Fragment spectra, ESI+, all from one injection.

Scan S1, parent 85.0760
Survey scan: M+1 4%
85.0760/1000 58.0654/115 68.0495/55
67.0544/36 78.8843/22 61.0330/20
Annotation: The ion is C4H9N2+. Estimated probability 0.99. RT = 44.7 min.
Peak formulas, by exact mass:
m/z 58.0654 C3H8N+ (HCN lost)
m/z 68.0495 C4H6N+ (NH3 lost)
m/z 85.0760 C4H9N2+ (precursor)

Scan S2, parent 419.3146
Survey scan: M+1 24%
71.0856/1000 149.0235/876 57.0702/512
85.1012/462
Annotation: Formula only (level 4): ion C26H43O4+; adduct uncertain. RT = 44.7 min.
Peak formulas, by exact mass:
m/z 57.0702 C4H9+
m/z 71.0856 C5H11+
m/z 85.1012 C6H13+
m/z 149.0235 C8H5O3+

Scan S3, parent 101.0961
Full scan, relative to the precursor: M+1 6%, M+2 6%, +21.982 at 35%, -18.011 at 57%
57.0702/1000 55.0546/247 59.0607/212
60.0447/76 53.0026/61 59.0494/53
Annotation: C6H13O+; most likely C6H12O as [M+H]+. No structure assigned. Likely class: Organooxygen compounds. Estimated probability 0.91. RT = 44.9 min.
Peak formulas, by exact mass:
m/z 55.0546 C4H7+ (C2H6O lost)
m/z 57.0702 C4H9+ (C2H4O lost)
m/z 59.0494 C3H7O+ (C3H6 lost)
Chance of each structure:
n-Butyl vinyl ether, C=COCCCC as [M+H]+ 16%
2-Butoxyethanol, CCCCOCCO as [M+H-H2O]+ 4%
1-ethenoxy-2-methylpropane, C=COCC(C)C as [M+H]+ 4%
3-methylpentanal, CCC(C)CC=O as [M+H]+ 3%
3,3-Dimethylbutyraldehyde, CC(C)(C)CC=O as [M+H]+ 3%
other 70%

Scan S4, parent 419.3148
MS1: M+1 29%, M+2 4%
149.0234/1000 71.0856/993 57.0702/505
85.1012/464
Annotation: The ion is best explained as C26H43O4+. RT = 44.9 min.
Peak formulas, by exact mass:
m/z 57.0702 C4H9+
m/z 71.0856 C5H11+
m/z 85.1012 C6H13+
m/z 149.0234 C8H5O3+

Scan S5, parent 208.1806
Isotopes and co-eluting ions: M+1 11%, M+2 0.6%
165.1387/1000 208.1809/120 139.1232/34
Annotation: The ion is C12H22N3+. Estimated probability 0.92. RT = 45.0 min.
Peak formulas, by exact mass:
m/z 165.1387 C10H17N2+ (C2H5N lost)
m/z 208.1809 C12H22N3+ (precursor)

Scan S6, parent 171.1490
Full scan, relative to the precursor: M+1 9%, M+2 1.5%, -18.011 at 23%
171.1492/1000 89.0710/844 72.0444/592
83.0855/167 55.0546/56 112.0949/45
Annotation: C9H19N2O+; most likely C9H18N2O as [M+H]+. No structure assigned. Estimated probability 0.91. RT = 45.0 min.
Peak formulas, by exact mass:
m/z 55.0546 C4H7+
m/z 72.0444 C3H6NO+ (C6H13N lost)
m/z 83.0855 C6H11+ (C3H8N2O lost)
m/z 89.0710 C3H9N2O+ (C6H10 lost)
m/z 171.1492 C9H19N2O+ (precursor)
Chance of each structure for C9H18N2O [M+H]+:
3-Cyclohexyl-1,1-dimethylurea, CN(C)C(=O)NC1CCCCC1 28%
other 72%

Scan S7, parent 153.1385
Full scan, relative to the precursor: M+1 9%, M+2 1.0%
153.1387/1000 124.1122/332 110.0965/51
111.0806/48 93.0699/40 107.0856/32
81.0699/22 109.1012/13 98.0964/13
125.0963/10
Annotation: The ion is C9H17N2+. Estimated probability 0.98. RT = 44.7 min.
Peak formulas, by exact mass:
m/z 81.0699 C6H9+ (C3H8N2 lost)
m/z 93.0699 C7H9+ (C2H8N2 lost)
m/z 107.0856 C8H11+ (CH6N2 lost)
m/z 110.0965 C7H12N+ (C2H5N lost)
m/z 124.1122 C8H14N+ (CH3N lost)
m/z 153.1387 C9H17N2+ (precursor)

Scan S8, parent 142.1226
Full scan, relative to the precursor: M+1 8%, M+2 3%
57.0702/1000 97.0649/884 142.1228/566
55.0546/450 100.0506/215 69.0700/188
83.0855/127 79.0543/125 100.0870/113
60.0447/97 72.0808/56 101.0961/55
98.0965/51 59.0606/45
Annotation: The ion is C8H16NO+. Estimated probability 0.96. RT = 44.9 min.
Peak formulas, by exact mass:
m/z 55.0546 C4H7+ (C4H9NO lost)
m/z 57.0702 C4H9+ (C4H7NO lost)
m/z 60.0447 C2H6NO+ (C6H10 lost)
m/z 69.0700 C5H9+ (C3H7NO lost)
m/z 72.0808 C4H10N+ (C4H6O lost)
m/z 79.0543 C6H7+ (C2H9NO lost)
m/z 83.0855 C6H11+ (C2H5NO lost)
m/z 97.0649 C6H9O+ (C2H7N lost)
m/z 98.0965 C6H12N+ (C2H4O lost)
m/z 101.0961 C6H13O+ (C2H3N lost)
m/z 142.1228 C8H16NO+ (precursor)

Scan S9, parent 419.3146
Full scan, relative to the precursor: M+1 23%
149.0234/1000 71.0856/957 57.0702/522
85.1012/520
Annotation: Precursor ion composition C26H43O4+; no structure assigned. RT = 45.0 min.
Peak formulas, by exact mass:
m/z 57.0702 C4H9+
m/z 71.0856 C5H11+
m/z 85.1012 C6H13+
m/z 149.0234 C8H5O3+

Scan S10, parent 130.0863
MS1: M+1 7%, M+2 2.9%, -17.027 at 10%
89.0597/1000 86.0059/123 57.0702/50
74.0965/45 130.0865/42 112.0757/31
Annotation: The ion is C6H12NO2+. Estimated probability 0.98. RT = 44.9 min.
Peak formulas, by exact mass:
m/z 57.0702 C4H9+ (C2H3NO2 lost)
m/z 74.0965 C4H12N+ (C2O2 lost)
m/z 89.0597 C4H9O2+ (C2H3N lost)
m/z 130.0865 C6H12NO2+ (precursor)

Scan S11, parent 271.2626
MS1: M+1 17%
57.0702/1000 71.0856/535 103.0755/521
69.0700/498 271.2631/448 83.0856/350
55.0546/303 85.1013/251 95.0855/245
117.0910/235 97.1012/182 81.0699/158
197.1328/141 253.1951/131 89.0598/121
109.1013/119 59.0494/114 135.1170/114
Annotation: C17H35O2+; most likely C17H34O2 as [M+H]+. No structure assigned. Likely class: Fatty Acyls. Estimated probability 0.97. RT = 44.9 min.
Peak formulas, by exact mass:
m/z 55.0546 C4H7+
m/z 57.0702 C4H9+
m/z 59.0494 C3H7O+
m/z 69.0700 C5H9+
m/z 71.0856 C5H11+
m/z 81.0699 C6H9+
m/z 83.0856 C6H11+
m/z 85.1013 C6H13+
m/z 95.0855 C7H11+
m/z 97.1012 C7H13+
m/z 103.0755 C5H11O2+
m/z 109.1013 C8H13+
m/z 117.0910 C6H13O2+
m/z 135.1170 C10H15+
m/z 271.2631 C17H35O2+ (precursor)
Chance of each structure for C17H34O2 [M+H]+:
Methyl hexadecanoate, CCCCCCCCCCCCCCCC(=O)OC 19%
other 81%

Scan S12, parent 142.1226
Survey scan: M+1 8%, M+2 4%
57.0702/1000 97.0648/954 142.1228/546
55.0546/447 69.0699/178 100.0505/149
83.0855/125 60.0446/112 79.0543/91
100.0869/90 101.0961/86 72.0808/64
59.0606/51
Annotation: The ion is C8H16NO+. Estimated probability 0.96. RT = 44.7 min.
Peak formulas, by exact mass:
m/z 55.0546 C4H7+ (C4H9NO lost)
m/z 57.0702 C4H9+ (C4H7NO lost)
m/z 60.0446 C2H6NO+ (C6H10 lost)
m/z 69.0699 C5H9+ (C3H7NO lost)
m/z 72.0808 C4H10N+ (C4H6O lost)
m/z 79.0543 C6H7+ (C2H9NO lost)
m/z 83.0855 C6H11+ (C2H5NO lost)
m/z 97.0648 C6H9O+ (C2H7N lost)
m/z 101.0961 C6H13O+ (C2H3N lost)
m/z 142.1228 C8H16NO+ (precursor)

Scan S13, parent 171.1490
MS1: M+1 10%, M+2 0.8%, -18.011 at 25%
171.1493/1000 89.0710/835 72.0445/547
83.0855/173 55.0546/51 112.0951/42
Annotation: C9H19N2O+; most likely C9H18N2O as [M+H]+. No structure assigned. Estimated probability 0.91. RT = 44.8 min.
Peak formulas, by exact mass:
m/z 55.0546 C4H7+
m/z 72.0445 C3H6NO+ (C6H13N lost)
m/z 83.0855 C6H11+ (C3H8N2O lost)
m/z 89.0710 C3H9N2O+ (C6H10 lost)
m/z 171.1493 C9H19N2O+ (precursor)
Chance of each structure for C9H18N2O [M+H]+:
3-Cyclohexyl-1,1-dimethylurea, CN(C)C(=O)NC1CCCCC1 28%
other 72%

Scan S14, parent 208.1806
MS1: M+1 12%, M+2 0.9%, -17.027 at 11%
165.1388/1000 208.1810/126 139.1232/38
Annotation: The ion is C12H22N3+. Estimated probability 0.92. RT = 44.7 min.
Peak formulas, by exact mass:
m/z 165.1388 C10H17N2+ (C2H5N lost)
m/z 208.1810 C12H22N3+ (precursor)

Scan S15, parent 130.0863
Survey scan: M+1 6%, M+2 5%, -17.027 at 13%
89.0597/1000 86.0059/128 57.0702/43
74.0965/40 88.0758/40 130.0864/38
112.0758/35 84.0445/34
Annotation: The ion is C6H12NO2+. Estimated probability 0.98. RT = 44.8 min.
Peak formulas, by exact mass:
m/z 57.0702 C4H9+ (C2H3NO2 lost)
m/z 74.0965 C4H12N+ (C2O2 lost)
m/z 88.0758 C4H10NO+ (C2H2O lost)
m/z 89.0597 C4H9O2+ (C2H3N lost)
m/z 130.0864 C6H12NO2+ (precursor)

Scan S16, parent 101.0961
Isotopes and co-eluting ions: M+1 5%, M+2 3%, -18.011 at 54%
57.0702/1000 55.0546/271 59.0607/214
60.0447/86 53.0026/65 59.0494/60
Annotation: C6H13O+; most likely C6H12O as [M+H]+. No structure assigned. Likely class: Organooxygen compounds. Estimated probability 0.91. RT = 44.7 min.
Peak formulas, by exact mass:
m/z 55.0546 C4H7+ (C2H6O lost)
m/z 57.0702 C4H9+ (C2H4O lost)
m/z 59.0494 C3H7O+ (C3H6 lost)
Chance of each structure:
n-Butyl vinyl ether, C=COCCCC as [M+H]+ 16%
2-Butoxyethanol, CCCCOCCO as [M+H-H2O]+ 4%
1-ethenoxy-2-methylpropane, C=COCC(C)C as [M+H]+ 4%
3-methylpentanal, CCC(C)CC=O as [M+H]+ 3%
3,3-Dimethylbutyraldehyde, CC(C)(C)CC=O as [M+H]+ 3%
other 70%

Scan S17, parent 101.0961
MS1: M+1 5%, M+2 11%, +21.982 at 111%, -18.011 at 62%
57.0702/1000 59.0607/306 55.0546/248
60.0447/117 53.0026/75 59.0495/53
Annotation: C6H13O+; most likely C6H12O as [M+H]+. No structure assigned. Likely class: Organooxygen compounds. Estimated probability 0.91. RT = 45.0 min.
Peak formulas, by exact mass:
m/z 55.0546 C4H7+ (C2H6O lost)
m/z 57.0702 C4H9+ (C2H4O lost)
m/z 59.0495 C3H7O+ (C3H6 lost)
Chance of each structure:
n-Butyl vinyl ether, C=COCCCC as [M+H]+ 16%
2-Butoxyethanol, CCCCOCCO as [M+H-H2O]+ 4%
1-ethenoxy-2-methylpropane, C=COCC(C)C as [M+H]+ 4%
3-methylpentanal, CCC(C)CC=O as [M+H]+ 3%
3,3-Dimethylbutyraldehyde, CC(C)(C)CC=O as [M+H]+ 3%
other 70%

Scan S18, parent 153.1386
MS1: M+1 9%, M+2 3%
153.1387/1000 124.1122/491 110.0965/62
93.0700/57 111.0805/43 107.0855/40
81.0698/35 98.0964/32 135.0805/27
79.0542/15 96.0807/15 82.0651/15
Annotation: The ion is C9H17N2+. Estimated probability 0.98. RT = 44.9 min.
Peak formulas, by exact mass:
m/z 81.0698 C6H9+ (C3H8N2 lost)
m/z 93.0700 C7H9+ (C2H8N2 lost)
m/z 98.0964 C6H12N+ (C3H5N lost)
m/z 107.0855 C8H11+ (CH6N2 lost)
m/z 110.0965 C7H12N+ (C2H5N lost)
m/z 124.1122 C8H14N+ (CH3N lost)
m/z 153.1387 C9H17N2+ (precursor)

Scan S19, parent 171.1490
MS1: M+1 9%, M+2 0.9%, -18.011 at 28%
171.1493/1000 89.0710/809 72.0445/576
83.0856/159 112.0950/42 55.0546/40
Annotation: C9H19N2O+; most likely C9H18N2O as [M+H]+. No structure assigned. Estimated probability 0.91. RT = 44.7 min.
Peak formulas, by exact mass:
m/z 55.0546 C4H7+
m/z 72.0445 C3H6NO+ (C6H13N lost)
m/z 83.0856 C6H11+ (C3H8N2O lost)
m/z 89.0710 C3H9N2O+ (C6H10 lost)
m/z 171.1493 C9H19N2O+ (precursor)
Chance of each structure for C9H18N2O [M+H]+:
3-Cyclohexyl-1,1-dimethylurea, CN(C)C(=O)NC1CCCCC1 28%
other 72%

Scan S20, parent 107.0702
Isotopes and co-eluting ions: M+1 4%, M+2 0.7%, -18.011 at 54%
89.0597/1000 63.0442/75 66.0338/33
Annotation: The ion is C4H11O3+. Estimated probability 0.99. RT = 44.7 min.
Peak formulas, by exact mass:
m/z 63.0442 C2H7O2+ (C2H4O lost)
m/z 89.0597 C4H9O2+ (H2O lost)
Chance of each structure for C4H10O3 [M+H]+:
Diethylene glycol, OCCOCCO 11%
1,2,4-Butanetriol, OCCC(O)CO 8%
3-methoxypropane-1,2-diol, COCC(O)CO 4%
other 77%

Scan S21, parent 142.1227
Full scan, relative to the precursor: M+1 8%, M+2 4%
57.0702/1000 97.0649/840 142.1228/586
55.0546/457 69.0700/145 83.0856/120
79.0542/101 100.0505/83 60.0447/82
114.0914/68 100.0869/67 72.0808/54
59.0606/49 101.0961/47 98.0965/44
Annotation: The ion is C8H16NO+. Estimated probability 0.96. RT = 44.8 min.
Peak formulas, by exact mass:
m/z 55.0546 C4H7+ (C4H9NO lost)
m/z 57.0702 C4H9+ (C4H7NO lost)
m/z 60.0447 C2H6NO+ (C6H10 lost)
m/z 69.0700 C5H9+ (C3H7NO lost)
m/z 72.0808 C4H10N+ (C4H6O lost)
m/z 79.0542 C6H7+ (C2H9NO lost)
m/z 83.0856 C6H11+ (C2H5NO lost)
m/z 97.0649 C6H9O+ (C2H7N lost)
m/z 98.0965 C6H12N+ (C2H4O lost)
m/z 101.0961 C6H13O+ (C2H3N lost)
m/z 114.0914 C6H12NO+ (C2H4 lost)
m/z 142.1228 C8H16NO+ (precursor)

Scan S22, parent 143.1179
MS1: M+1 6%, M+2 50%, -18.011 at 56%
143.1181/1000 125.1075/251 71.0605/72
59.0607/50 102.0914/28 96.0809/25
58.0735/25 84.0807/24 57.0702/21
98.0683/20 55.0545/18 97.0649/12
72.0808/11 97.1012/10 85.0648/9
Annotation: The ion is C7H15N2O+. Estimated probability 0.92. RT = 44.8 min.
Peak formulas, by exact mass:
m/z 55.0545 C4H7+ (C3H8N2O lost)
m/z 57.0702 C4H9+ (C3H6N2O lost)
m/z 59.0607 C2H7N2+ (C5H8O lost)
m/z 71.0605 C3H7N2+ (C4H8O lost)
m/z 72.0808 C4H10N+ (C3H5NO lost)
m/z 84.0807 C5H10N+ (C2H5NO lost)
m/z 96.0809 C6H10N+ (CH5NO lost)
m/z 97.0649 C6H9O+ (CH6N2 lost)
m/z 102.0914 C5H12NO+ (C2H3N lost)
m/z 125.1075 C7H13N2+ (H2O lost)
m/z 143.1181 C7H15N2O+ (precursor)

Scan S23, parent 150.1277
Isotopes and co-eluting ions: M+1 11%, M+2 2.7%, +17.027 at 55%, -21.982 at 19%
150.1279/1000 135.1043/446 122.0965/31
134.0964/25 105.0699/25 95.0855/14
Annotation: The ion is C10H16N+. Estimated probability 0.99. RT = 44.7 min.
Peak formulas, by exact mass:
m/z 105.0699 C8H9+ (C2H7N lost)
m/z 122.0965 C8H12N+ (C2H4 lost)
m/z 134.0964 C9H12N+ (CH4 lost)
m/z 135.1043 C9H13N+•
m/z 150.1279 C10H16N+ (precursor)

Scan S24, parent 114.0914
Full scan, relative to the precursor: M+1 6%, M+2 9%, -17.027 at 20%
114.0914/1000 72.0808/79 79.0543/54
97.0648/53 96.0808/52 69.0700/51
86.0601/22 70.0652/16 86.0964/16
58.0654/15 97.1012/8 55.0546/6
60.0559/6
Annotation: The ion is C6H12NO+. Estimated probability 1.00. RT = 44.9 min.
Peak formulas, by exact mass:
m/z 55.0546 C4H7+ (C2H5NO lost)
m/z 58.0654 C3H8N+ (C3H4O lost)
m/z 69.0700 C5H9+ (CH3NO lost)
m/z 70.0652 C4H8N+ (C2H4O lost)
m/z 72.0808 C4H10N+ (C2H2O lost)
m/z 79.0543 C6H7+ (H2O + NH3 lost)
m/z 86.0601 C4H8NO+ (C2H4 lost)
m/z 86.0964 C5H12N+ (CO lost)
m/z 96.0808 C6H10N+ (H2O lost)
m/z 97.0648 C6H9O+ (NH3 lost)
m/z 114.0914 C6H12NO+ (precursor)

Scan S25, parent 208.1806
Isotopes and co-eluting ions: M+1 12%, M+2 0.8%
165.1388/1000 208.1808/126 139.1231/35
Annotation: The ion is C12H22N3+. Estimated probability 0.92. RT = 44.9 min.
Peak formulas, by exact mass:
m/z 165.1388 C10H17N2+ (C2H5N lost)
m/z 208.1808 C12H22N3+ (precursor)

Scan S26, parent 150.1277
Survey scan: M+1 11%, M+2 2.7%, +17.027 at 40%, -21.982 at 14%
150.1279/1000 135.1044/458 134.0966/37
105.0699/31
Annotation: The ion is C10H16N+. Estimated probability 0.99. RT = 44.9 min.
Peak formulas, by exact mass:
m/z 105.0699 C8H9+ (C2H7N lost)
m/z 134.0966 C9H12N+ (CH4 lost)
m/z 135.1044 C9H13N+•
m/z 150.1279 C10H16N+ (precursor)

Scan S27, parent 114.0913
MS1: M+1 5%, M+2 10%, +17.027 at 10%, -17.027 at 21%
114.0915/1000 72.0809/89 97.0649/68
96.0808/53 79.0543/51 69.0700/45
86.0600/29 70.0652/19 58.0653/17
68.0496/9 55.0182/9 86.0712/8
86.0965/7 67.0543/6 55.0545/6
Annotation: The ion is C6H12NO+. Estimated probability 1.00. RT = 44.8 min.
Peak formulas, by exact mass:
m/z 55.0182 C3H3O+ (C3H9N lost)
m/z 55.0545 C4H7+ (C2H5NO lost)
m/z 58.0653 C3H8N+ (C3H4O lost)
m/z 67.0543 C5H7+ (CH5NO lost)
m/z 68.0496 C4H6N+ (C2H6O lost)
m/z 69.0700 C5H9+ (CH3NO lost)
m/z 70.0652 C4H8N+ (C2H4O lost)
m/z 72.0809 C4H10N+ (C2H2O lost)
m/z 79.0543 C6H7+ (H2O + NH3 lost)
m/z 86.0600 C4H8NO+ (C2H4 lost)
m/z 86.0965 C5H12N+ (CO lost)
m/z 96.0808 C6H10N+ (H2O lost)
m/z 97.0649 C6H9O+ (NH3 lost)
m/z 114.0915 C6H12NO+ (precursor)

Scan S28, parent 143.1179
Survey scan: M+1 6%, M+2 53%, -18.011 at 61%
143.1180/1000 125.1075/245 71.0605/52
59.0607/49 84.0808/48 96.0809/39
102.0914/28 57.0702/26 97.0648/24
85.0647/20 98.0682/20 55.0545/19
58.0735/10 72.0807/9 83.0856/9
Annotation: The ion is C7H15N2O+. Estimated probability 0.92. RT = 44.9 min.
Peak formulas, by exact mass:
m/z 55.0545 C4H7+ (C3H8N2O lost)
m/z 57.0702 C4H9+ (C3H6N2O lost)
m/z 59.0607 C2H7N2+ (C5H8O lost)
m/z 71.0605 C3H7N2+ (C4H8O lost)
m/z 84.0808 C5H10N+ (C2H5NO lost)
m/z 85.0647 C5H9O+ (C2H6N2 lost)
m/z 96.0809 C6H10N+ (CH5NO lost)
m/z 97.0648 C6H9O+ (CH6N2 lost)
m/z 102.0914 C5H12NO+ (C2H3N lost)
m/z 125.1075 C7H13N2+ (H2O lost)
m/z 143.1180 C7H15N2O+ (precursor)

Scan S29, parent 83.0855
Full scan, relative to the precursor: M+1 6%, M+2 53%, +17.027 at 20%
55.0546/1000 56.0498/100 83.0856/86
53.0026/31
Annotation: The ion is C6H11+. Estimated probability 0.99. RT = 44.8 min.
Peak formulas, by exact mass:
m/z 55.0546 C4H7+ (C2H4 lost)
m/z 83.0856 C6H11+ (precursor)

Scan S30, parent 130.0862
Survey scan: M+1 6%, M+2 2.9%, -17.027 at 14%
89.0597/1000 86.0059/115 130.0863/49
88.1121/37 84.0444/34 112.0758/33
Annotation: The ion is C6H12NO2+. Estimated probability 0.98. RT = 44.7 min.
Peak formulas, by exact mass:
m/z 89.0597 C4H9O2+ (C2H3N lost)
m/z 130.0863 C6H12NO2+ (precursor)

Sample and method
Organism or sample type: Mus musculus
MS platform: Thermo Exactive Plus Orbitrap
Time: 9 h
Material: bone marrow-derived macrophages
Method: HILIC, positive mode
Treatment: LPS
Genotype: wild type
This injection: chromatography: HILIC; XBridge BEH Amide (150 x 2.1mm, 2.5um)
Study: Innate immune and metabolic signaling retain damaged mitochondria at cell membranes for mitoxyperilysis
